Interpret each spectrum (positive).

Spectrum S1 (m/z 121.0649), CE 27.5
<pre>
• 65.039(1.000) <C5H5+ loss of C3H4O>
• 91.055(0.983) <C7H7+ loss of CH2O>
• 93.070(0.759) <C7H9+ loss of CO>
• 121.065(0.540) <C8H9O+ (precursor)>
• 105.070(0.387)
• 79.055(0.382) <C6H7+ loss of C2H2O>
• 95.050(0.380) <C6H7O+ loss of C2H2>
• 53.039(0.252) <C4H5+ loss of C4H4O>
• 78.047(0.175) <C6H6+•>
• 93.034(0.107) <C6H5O+ loss of C2H4>
• 111.044(0.105)
• 105.045(0.103)
• 103.055(0.092) <C8H7+ loss of H2O>
• 77.039(0.068) <C6H5+ loss of C2H4O>
• 119.086(0.063)
• 55.055(0.055) <C4H7+ loss of C4H2O>
• 55.019(0.049) <C3H3O+ loss of C5H6>
• 51.024(0.046) <C4H3+ loss of C4H6O>
• 106.078(0.036)
• 92.058(0.033)
• 106.042(0.030)
• 81.070(0.027)
</pre>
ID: Ion formula C8H9O+; adduct and structure open.

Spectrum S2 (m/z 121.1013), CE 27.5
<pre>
• 93.070(1.000) <C7H9+ loss of C2H4>
• 91.055(0.477) <C7H7+ loss of C2H6>
• 79.055(0.367) <C6H7+ loss of C3H6>
• 105.070(0.361) <C8H9+ loss of CH4>
• 121.101(0.253) <C9H13+ (precursor)>
• 95.050(0.154)
• 53.039(0.115) <C4H5+ loss of C5H8>
• 55.055(0.088) <C4H7+ loss of C5H6>
• 103.054(0.070)
• 119.086(0.065)
• 81.071(0.055) <C6H9+ loss of C3H4>
• 65.039(0.032)
• 105.045(0.031)
• 94.074(0.030)
• 106.078(0.027)
• 67.055(0.026)
</pre>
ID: Ion formula C9H13+; adduct and structure open.
Chance of each structure for C9H14O [M+H-H2O]+: cyclonona-2,6-dien-1-ol, OC1C=CCCC=CCC1 0.06 | nona-3,5,7-trien-2-ol, CC=CC=CC=CC(C)O 0.03 | none of these 0.91

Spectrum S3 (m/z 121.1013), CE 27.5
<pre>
• 93.070(1.000) <C7H9+ loss of C2H4>
• 91.055(0.894) <C7H7+ loss of C2H6>
• 105.070(0.408) <C8H9+ loss of CH4>
• 79.055(0.403) <C6H7+ loss of C3H6>
• 95.050(0.348)
• 65.039(0.279) <C5H5+ loss of C4H8>
• 121.101(0.258) <C9H13+ (precursor)>
• 53.039(0.216) <C4H5+ loss of C5H8>
• 103.055(0.109)
• 105.045(0.101)
• 78.047(0.087)
• 55.055(0.080) <C4H7+ loss of C5H6>
• 119.086(0.067)
• 77.039(0.065) <C6H5+ loss of C3H8>
• 81.071(0.059) <C6H9+ loss of C3H4>
• 106.079(0.041)
• 51.024(0.035)
• 92.058(0.035)
• 94.074(0.034)
• 81.034(0.031)
• 67.055(0.028)
• 106.042(0.021)
</pre>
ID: Ion formula C9H13+; adduct and structure open. Likely class: Benzene and substituted derivatives.

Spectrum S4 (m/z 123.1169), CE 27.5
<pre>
• 81.070(1.000) <C6H9+ loss of C3H6>
• 95.050(0.322)
• 67.055(0.239) <C5H7+ loss of C4H8>
• 123.117(0.226) <C9H15+ (precursor)>
• 79.055(0.181) <C6H7+ loss of C3H8>
• 95.086(0.178) <C7H11+ loss of C2H4>
• 105.034(0.120)
• 77.039(0.103)
• 53.039(0.086) <C4H5+ loss of C5H10>
• 80.050(0.085)
• 57.071(0.067) <C4H9+ loss of C5H6>
• 51.024(0.057) <C4H3+ loss of C5H12>
• 55.055(0.048) <C4H7+ loss of C5H8>
• 105.045(0.044)
• 83.061(0.038)
• 96.045(0.036)
• 69.071(0.029)
• 107.061(0.025)
• 100.025(0.024)
• 68.050(0.022)
• 81.045(0.022)
• 82.074(0.021)
</pre>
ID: Ion formula C9H15+; adduct and structure open.

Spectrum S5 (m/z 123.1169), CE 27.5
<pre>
• 81.070(1.000) <C6H9+ loss of C3H6>
• 123.117(0.205) <C9H15+ (precursor)>
• 79.055(0.147) <C6H7+ loss of C3H8>
• 95.086(0.146) <C7H11+ loss of C2H4>
• 67.055(0.141) <C5H7+ loss of C4H8>
• 95.050(0.072)
• 57.071(0.048) <C4H9+ loss of C5H6>
• 55.055(0.042) <C4H7+ loss of C5H8>
• 80.050(0.042)
• 96.045(0.041)
• 69.071(0.031)
• 82.074(0.025)
• 53.039(0.022)
</pre>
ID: Ion formula C9H15+; adduct and structure open.

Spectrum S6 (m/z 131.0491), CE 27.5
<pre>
• 103.055(1.000) <C8H7+ loss of CO>
• 91.055(0.249)
• 131.049(0.197) <C9H7O+ (precursor)>
• 116.062(0.078)
• 95.050(0.075)
• 113.079(0.045)
• 104.058(0.042)
• 53.039(0.038)
• 129.070(0.035)
• 115.054(0.025)
• 105.045(0.020)
</pre>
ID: Ion formula C9H7O+; adduct and structure open.
Chance of each structure for C9H8O2 [M+H-H2O]+: Cinnamic acid, O=C(O)C=Cc1ccccc1 0.30 | none of these 0.70

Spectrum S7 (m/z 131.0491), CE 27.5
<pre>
• 131.049(1.000) <C9H7O+ (precursor)>
• 103.055(0.326) <C8H7+ loss of CO>
• 104.063(0.044)
• 95.049(0.043)
• 91.055(0.040)
• 78.047(0.026)
• 53.039(0.024)
• 70.039(0.021)
• 105.045(0.010)
• 102.047(0.009)
• 113.079(0.009)
</pre>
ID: Ion formula C9H7O+; adduct and structure open.
Chance of each structure for C9H8O2 [M+H-H2O]+: Cinnamic acid, O=C(O)C=Cc1ccccc1 0.30 | none of these 0.70

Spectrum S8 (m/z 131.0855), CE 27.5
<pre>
• 91.055(1.000) <C7H7+ loss of C3H4>
• 131.085(0.815) <C10H11+ (precursor)>
• 103.055(0.618) <C8H7+ loss of C2H4>
• 116.062(0.236) <C9H8+•>
• 113.079(0.154)
• 129.070(0.136)
• 85.048(0.079)
• 115.054(0.070) <C9H7+ loss of CH4>
• 53.039(0.044) <C4H5+ loss of C6H6>
• 85.085(0.044)
• 70.037(0.042)
• 84.045(0.040)
• 92.058(0.039)
• 69.034(0.032)
• 95.049(0.030)
• 117.057(0.024)
• 65.039(0.020)
• 104.063(0.020)
</pre>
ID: Ion formula C10H11+; adduct and structure open. Likely class: Benzene and substituted derivatives.

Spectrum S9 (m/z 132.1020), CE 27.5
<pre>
• 86.097(1.000) <C5H12N+ loss of CH2O2>
• 56.966(0.206)
• 98.976(0.058)
• 116.986(0.038)
• 87.100(0.033)
• 119.019(0.033)
• 105.070(0.031)
• 57.034(0.028)
• 85.029(0.024)
• 60.958(0.022)
</pre>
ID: C6H14NO2+; most likely C6H13NO2 as [M+H]+. No structure assigned. Likely class: Carboxylic acids and derivatives.
Chance of each structure for C6H13NO2 [M+H]+: Leucine, CC(C)CC(N)C(=O)O 0.26 | Norleucine, CCCCC(N)C(=O)O 0.08 | none of these 0.66

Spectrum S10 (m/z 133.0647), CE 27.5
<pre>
• 105.070(1.000) <C8H9+ loss of CO>
• 133.065(0.733) <C9H9O+ (precursor)>
• 79.055(0.175) <C6H7+ loss of C3H2O>
• 103.055(0.144) <C8H7+ loss of CH2O>
• 91.055(0.119) <C7H7+ loss of C2H2O>
• 118.042(0.119) <C8H6O+•>
• 115.055(0.055) <C9H7+ loss of H2O>
• 106.073(0.041)
• 95.050(0.039)
• 131.086(0.033)
• 55.019(0.031)
• 90.047(0.031)
• 117.070(0.031)
• 53.039(0.025)
• 118.078(0.023)
</pre>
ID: C9H9O+; most likely C9H8O as [M+H]+. No structure assigned.
Chance of each structure for C9H8O [M+H]+: 6-methyl-1-benzofuran, Cc1ccc2ccoc2c1 0.04 | 4-Methylbenzofuran, Cc1cccc2occc12 0.03 | 5-methyl-1-benzofuran, Cc1ccc2occc2c1 0.03 | none of these 0.90

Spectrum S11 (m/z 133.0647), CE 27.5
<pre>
• 105.070(1.000) <C8H9+ loss of CO>
• 133.065(0.660) <C9H9O+ (precursor)>
• 79.055(0.166) <C6H7+ loss of C3H2O>
• 103.055(0.126) <C8H7+ loss of CH2O>
• 118.042(0.113) <C8H6O+•>
• 91.055(0.108) <C7H7+ loss of C2H2O>
• 115.054(0.058) <C9H7+ loss of H2O>
• 95.050(0.055) <C6H7O+ loss of C3H2>
• 55.019(0.040) <C3H3O+ loss of C6H6>
• 90.047(0.039)
• 131.086(0.032)
• 53.039(0.031)
• 106.073(0.029)
• 117.070(0.025)
• 66.047(0.022)
</pre>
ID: C9H9O+; most likely C9H8O as [M+H]+. No structure assigned.
Chance of each structure for C9H8O [M+H]+: 6-methyl-1-benzofuran, Cc1ccc2ccoc2c1 0.04 | 4-Methylbenzofuran, Cc1cccc2occc12 0.03 | 5-methyl-1-benzofuran, Cc1ccc2occc2c1 0.03 | none of these 0.90

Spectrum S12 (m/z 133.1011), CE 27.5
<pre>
• 133.101(1.000) <C10H13+ (precursor)>
• 105.070(0.996) <C8H9+ loss of C2H4>
• 91.055(0.369) <C7H7+ loss of C3H6>
• 79.055(0.140) <C6H7+ loss of C4H6>
• 117.070(0.114) <C9H9+ loss of CH4>
• 131.085(0.101)
• 118.078(0.099)
• 115.054(0.078)
• 93.070(0.074) <C7H9+ loss of C3H4>
• 103.054(0.072) <C8H7+ loss of C2H6>
• 55.055(0.044) <C4H7+ loss of C6H6>
• 106.073(0.036)
• 95.050(0.028)
• 53.039(0.027)
• 107.086(0.020)
</pre>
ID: Ion formula C10H13+; adduct and structure open.

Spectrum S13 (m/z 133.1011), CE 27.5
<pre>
• 133.101(1.000) <C10H13+ (precursor)>
• 105.070(0.974) <C8H9+ loss of C2H4>
• 91.055(0.428) <C7H7+ loss of C3H6>
• 79.055(0.157) <C6H7+ loss of C4H6>
• 118.078(0.142) <C9H10+•>
• 117.070(0.117) <C9H9+ loss of CH4>
• 131.086(0.112)
• 115.054(0.094)
• 103.055(0.069) <C8H7+ loss of C2H6>
• 93.070(0.065) <C7H9+ loss of C3H4>
• 55.055(0.044) <C4H7+ loss of C6H6>
• 95.050(0.043)
• 106.074(0.030)
• 53.039(0.025)
• 107.086(0.025)
</pre>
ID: Ion formula C10H13+; adduct and structure open.

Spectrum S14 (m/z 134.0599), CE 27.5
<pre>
• 91.055(1.000) <C7H7+ loss of HNCO>
• 134.060(0.538) <C8H8NO+ (precursor)>
• 106.066(0.439) <C7H8N+ loss of CO>
• 109.065(0.154)
• 79.055(0.152) <C6H7+ loss of C2HNO>
• 65.039(0.083) <C5H5+ loss of C3H3NO>
• 89.039(0.083) <C7H5+ loss of CH3NO>
• 107.049(0.076) <C7H7O+ loss of HCN>
• 106.073(0.060)
• 119.060(0.060)
• 107.086(0.055)
• 95.050(0.043) <C6H7O+ loss of C2HN>
• 124.052(0.037)
• 92.058(0.036)
• 93.070(0.036)
• 116.050(0.035)
• 105.070(0.030)
• 53.039(0.028)
</pre>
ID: Ion formula C8H8NO+; adduct and structure open.

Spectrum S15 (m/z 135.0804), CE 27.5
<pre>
• 107.049(1.000) <C7H7O+ loss of C2H4>
• 135.080(0.376) <C9H11O+ (precursor)>
• 79.055(0.330) <C6H7+ loss of C3H4O>
• 107.086(0.309) <C8H11+ loss of CO>
• 93.070(0.221) <C7H9+ loss of C2H2O>
• 91.055(0.215) <C7H7+ loss of C2H4O>
• 95.050(0.156) <C6H7O+ loss of C3H4>
• 105.070(0.104) <C8H9+ loss of CH2O>
• 53.039(0.080) <C4H5+ loss of C5H6O>
• 89.039(0.077) <C7H5+ loss of C2H6O>
• 55.055(0.047) <C4H7+ loss of C5H4O>
• 119.086(0.043)
• 77.039(0.038)
• 105.045(0.038)
• 108.053(0.036)
• 115.054(0.034)
• 105.034(0.032)
• 67.055(0.022)
• 109.065(0.022)
• 117.034(0.022)
• 65.039(0.021)
• 81.071(0.021)
</pre>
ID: Ion formula C9H11O+; adduct and structure open.

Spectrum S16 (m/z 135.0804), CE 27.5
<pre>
• 79.055(1.000) <C6H7+ loss of C3H4O>
• 93.070(0.926) <C7H9+ loss of C2H2O>
• 107.086(0.894) <C8H11+ loss of CO>
• 105.070(0.772) <C8H9+ loss of CH2O>
• 91.055(0.635) <C7H7+ loss of C2H4O>
• 135.080(0.530) <C9H11O+ (precursor)>
• 103.055(0.314) <C8H7+ loss of CH4O>
• 95.050(0.231) <C6H7O+ loss of C3H4>
• 53.039(0.163) <C4H5+ loss of C5H6O>
• 55.055(0.156) <C4H7+ loss of C5H4O>
• 81.070(0.142) <C6H9+ loss of C3H2O>
• 67.055(0.133) <C5H7+ loss of C4H4O>
• 107.049(0.130) <C7H7O+ loss of C2H4>
• 69.071(0.109) <C5H9+ loss of C4H2O>
• 120.057(0.104) <C8H8O+•>
• 119.086(0.087)
• 105.045(0.072)
• 109.011(0.072)
• 92.063(0.060)
• 109.065(0.059) <C7H9O+ loss of C2H2>
• 65.039(0.058) <C5H5+ loss of C4H6O>
• 108.089(0.038)
</pre>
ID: Ion formula C9H11O+; adduct and structure open.

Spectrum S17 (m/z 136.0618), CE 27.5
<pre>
• 136.062(1.000) <C5H6N5+ (precursor)>
• 119.035(0.102) <C5H3N4+ loss of NH3>
• 94.041(0.040) <C4H4N3+ loss of CH2N2>
• 131.019(0.040)
• 56.966(0.019)
• 91.055(0.008)
• 109.051(0.008) <C4H5N4+ loss of HCN>
• 92.025(0.007) <C4H2N3+ loss of CH4N2>
• 100.025(0.007)
• 112.051(0.006)
• 118.035(0.006)
• 122.036(0.006)
</pre>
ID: Ion formula C5H6N5+; adduct and structure open. Likely class: Imidazopyrimidines.

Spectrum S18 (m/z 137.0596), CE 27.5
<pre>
• 91.055(1.000) <C7H7+ loss of CH2O2>
• 137.060(0.319) <C8H9O2+ (precursor)>
• 119.049(0.296) <C8H7O+ loss of H2O>
• 65.039(0.073) <C5H5+ loss of C3H4O2>
• 122.036(0.041)
• 94.042(0.039)
• 81.070(0.036)
• 92.058(0.034)
• 109.065(0.029)
</pre>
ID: C8H9O2+; most likely C8H8O2 as [M+H]+. No structure assigned.
Chance of each structure for C8H8O2 [M+H]+: 3,4-Dihydroxystyrene, C=Cc1ccc(O)c(O)c1 0.16 | 2-hydroxy-3-methylcyclohepta-2,4,6-trien-1-one, Cc1ccccc(=O)c1O 0.04 | 2'-Hydroxyacetophenone, CC(=O)c1ccccc1O 0.03 | Phenylacetic acid, O=C(O)Cc1ccccc1 0.03 | none of these 0.74

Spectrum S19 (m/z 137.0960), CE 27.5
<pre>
• 122.073(1.000) <C8H10O+•>
• 137.096(0.926) <C9H13O+ (precursor)>
• 122.036(0.506)
• 94.042(0.380) <C6H6O+•>
• 109.101(0.352) <C8H13+ loss of CO>
• 67.055(0.328) <C5H7+ loss of C4H6O>
• 107.049(0.251) <C7H7O+ loss of C2H6>
• 91.055(0.194) <C7H7+ loss of C2H6O>
• 81.070(0.186) <C6H9+ loss of C3H4O>
• 119.086(0.160) <C9H11+ loss of H2O>
• 95.086(0.156) <C7H11+ loss of C2H2O>
• 121.065(0.085) <C8H9O+ loss of CH4>
• 79.055(0.071) <C6H7+ loss of C3H6O>
• 93.070(0.057) <C7H9+ loss of C2H4O>
• 95.050(0.050) <C6H7O+ loss of C3H6>
• 135.080(0.049)
• 66.047(0.048)
• 55.055(0.038)
• 123.076(0.038)
• 65.039(0.035)
• 109.065(0.035)
• 69.034(0.025)
</pre>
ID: C9H13O+; most likely C9H12O as [M+H]+. No structure assigned.
Chance of each structure for C9H12O [M+H]+: Mesitol, Cc1cc(C)c(O)c(C)c1 0.40 | 2,4,4-trimethylcyclohexa-2,5-dien-1-one, CC1=CC(C)(C)C=CC1=O 0.20 | 2,3,6-Trimethylphenol, Cc1ccc(C)c(O)c1C 0.06 | 3,4,5-trimethylphenol, Cc1cc(O)cc(C)c1C 0.05 | 2,3,5-trimethylphenol, Cc1cc(C)c(C)c(O)c1 0.04 | none of these 0.25

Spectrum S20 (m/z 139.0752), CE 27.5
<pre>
• 139.075(1.000) <C8H11O2+ (precursor)>
• 124.052(0.912) <C7H8O2+•>
• 108.057(0.477) <C7H8O+•>
• 96.058(0.395)
• 95.050(0.280) <C6H7O+ loss of C2H4O>
• 94.042(0.188) <C6H6O+•>
• 109.029(0.128) <C6H5O2+ loss of C2H6>
• 53.039(0.119) <C4H5+ loss of C4H6O2>
• 79.055(0.111) <C6H7+ loss of C2H4O2>
• 81.034(0.101) <C5H5O+ loss of C3H6O>
• 111.044(0.094) <C6H7O2+ loss of C2H4>
• 109.066(0.092) <C7H9O+ loss of CH2O>
• 65.039(0.075) <C5H5+ loss of C3H6O2>
• 78.047(0.072)
• 125.059(0.070) <C7H9O2+ loss of CH2>
• 107.050(0.069) <C7H7O+ loss of CH4O>
• 67.055(0.068) <C5H7+ loss of C3H4O2>
• 92.026(0.067)
• 96.053(0.057)
• 56.965(0.048)
• 98.976(0.046)
• 66.047(0.039)
</pre>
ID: C8H11O2+; most likely C8H10O2 as [M+H]+. No structure assigned.

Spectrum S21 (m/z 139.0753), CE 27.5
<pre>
• 139.075(1.000) <C8H11O2+ (precursor)>
• 124.052(0.843) <C7H8O2+•>
• 108.057(0.459) <C7H8O+•>
• 96.057(0.389)
• 95.050(0.177) <C6H7O+ loss of C2H4O>
• 94.042(0.169) <C6H6O+•>
• 109.029(0.119) <C6H5O2+ loss of C2H6>
• 53.039(0.113) <C4H5+ loss of C4H6O2>
• 125.060(0.095) <C7H9O2+ loss of CH2>
• 109.065(0.092) <C7H9O+ loss of CH2O>
• 79.055(0.085) <C6H7+ loss of C2H4O2>
• 92.026(0.080)
• 81.034(0.078) <C5H5O+ loss of C3H6O>
• 78.047(0.063)
• 67.055(0.049) <C5H7+ loss of C3H4O2>
• 105.045(0.037)
• 66.047(0.030)
• 135.055(0.022)
• 81.070(0.019)
• 97.061(0.019)
• 111.044(0.018)
</pre>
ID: C8H11O2+; most likely C8H10O2 as [M+H]+. No structure assigned.

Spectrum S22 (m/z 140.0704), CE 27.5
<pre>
• 122.060(1.000) <C7H8NO+ loss of H2O>
• 94.066(0.592) <C6H8N+ loss of CH2O2>
• 95.050(0.547) <C6H7O+ loss of CH3NO>
• 67.055(0.521) <C5H7+ loss of C2H3NO2>
• 140.070(0.472) <C7H10NO2+ (precursor)>
• 116.986(0.349)
• 98.976(0.297)
• 56.050(0.272) <C3H6N+ loss of C4H4O2>
• 123.055(0.262)
• 98.072(0.258)
• 134.996(0.256)
• 53.039(0.220) <C4H5+ loss of C3H5NO2>
• 112.076(0.182) <C6H10NO+ loss of CO>
• 125.023(0.175)
• 83.061(0.173)
• 96.056(0.169)
• 99.056(0.167)
• 122.071(0.151)
• 95.061(0.139)
• 56.966(0.138)
• 93.058(0.136) <C6H7N+•>
• 113.071(0.116)
</pre>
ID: Ion formula C7H10NO2+; adduct and structure open.

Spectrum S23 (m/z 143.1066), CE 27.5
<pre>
• 71.050(1.000) <C4H7O+ loss of C4H8O>
• 69.034(0.498) <C4H5O+ loss of C4H10O>
• 85.065(0.412) <C5H9O+ loss of C3H6O>
• 97.029(0.381)
• 128.062(0.370)
• 125.023(0.336)
• 107.086(0.245) <C8H11+ loss of 2 H2O>
• 55.055(0.242) <C4H7+ loss of C4H8O2>
• 57.071(0.189) <C4H9+ loss of C4H6O2>
• 83.050(0.155) <C5H7O+ loss of C3H8O>
• 125.097(0.136) <C8H13O+ loss of H2O>
• 97.102(0.125) <C7H13+ loss of CH2O2>
• 73.066(0.117) <C4H9O+ loss of C4H6O>
• 115.054(0.117)
• 67.055(0.110) <C5H7+ loss of C3H8O2>
• 119.019(0.110)
• 55.019(0.091) <C3H3O+ loss of C5H12O>
• 98.060(0.091)
• 83.086(0.087) <C6H11+ loss of C2H4O2>
• 85.029(0.087) <C4H5O2+ loss of C4H10>
• 59.050(0.079) <C3H7O+ loss of C5H8O>
• 97.065(0.049) <C6H9O+ loss of C2H6O>
</pre>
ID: Ion formula C8H15O2+; adduct and structure open.

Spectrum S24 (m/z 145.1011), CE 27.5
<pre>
• 145.101(1.000) <C11H13+ (precursor)>
• 105.070(0.771) <C8H9+ loss of C3H4>
• 130.078(0.396) <C10H10+•>
• 117.070(0.255) <C9H9+ loss of C2H4>
• 99.045(0.232)
• 100.076(0.116)
• 91.055(0.114) <C7H7+ loss of C4H6>
• 143.086(0.102)
• 129.070(0.089) <C10H9+ loss of CH4>
• 71.050(0.085)
• 115.054(0.081) <C9H7+ loss of C2H6>
• 85.029(0.063)
• 121.966(0.061)
• 128.062(0.056)
• 82.066(0.053)
• 53.039(0.050) <C4H5+ loss of C7H8>
• 103.055(0.047) <C8H7+ loss of C3H6>
• 127.039(0.045)
• 62.930(0.040)
• 81.034(0.033)
• 131.049(0.033)
• 69.034(0.030)
</pre>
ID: Ion formula C11H13+; adduct and structure open.

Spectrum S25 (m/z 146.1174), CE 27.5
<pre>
• 87.045(1.000) <C4H7O2+ loss of C3H9N>
• 60.082(0.366) <C3H10N+ loss of C4H6O2>
• 146.117(0.241) <C7H16NO2+ (precursor)>
• 86.061(0.133) <C4H8NO+ loss of C3H8O>
• 100.076(0.077) <C5H10NO+ loss of C2H6O>
• 97.029(0.076)
• 69.034(0.067) <C4H5O+ loss of C3H11NO>
• 84.045(0.053) <C4H6NO+ loss of C3H10O>
• 60.056(0.050)
• 85.029(0.039)
• 81.034(0.032)
• 57.034(0.031)
• 82.066(0.031)
• 56.966(0.024)
• 88.048(0.024)
• 91.055(0.024)
• 119.019(0.024)
• 119.050(0.024)
• 102.042(0.023)
• 73.029(0.022)
• 98.976(0.021)
• 104.071(0.021)
</pre>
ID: Ion formula C7H16NO2+; adduct and structure open.
Chance of each structure for C7H16NO2 [M]+: Acetylcholine, CC(=O)OCC[N+](C)(C)C 0.13 | Deoxycarnitine, C[N+](C)(C)CCCC(=O)O 0.08 | oxapropanium, C[N+](C)(C)CC1COCO1 0.04 | CCC(=O)OC[N+](C)(C)C (in silico) 0.03 | none of these 0.72

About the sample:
Organism listed for the study: Cinnamomum camphora
Instrument: Q Exactive
Data set: Reference metabolome of Cinnamomum camphora, several tissues, redundant spectra removed
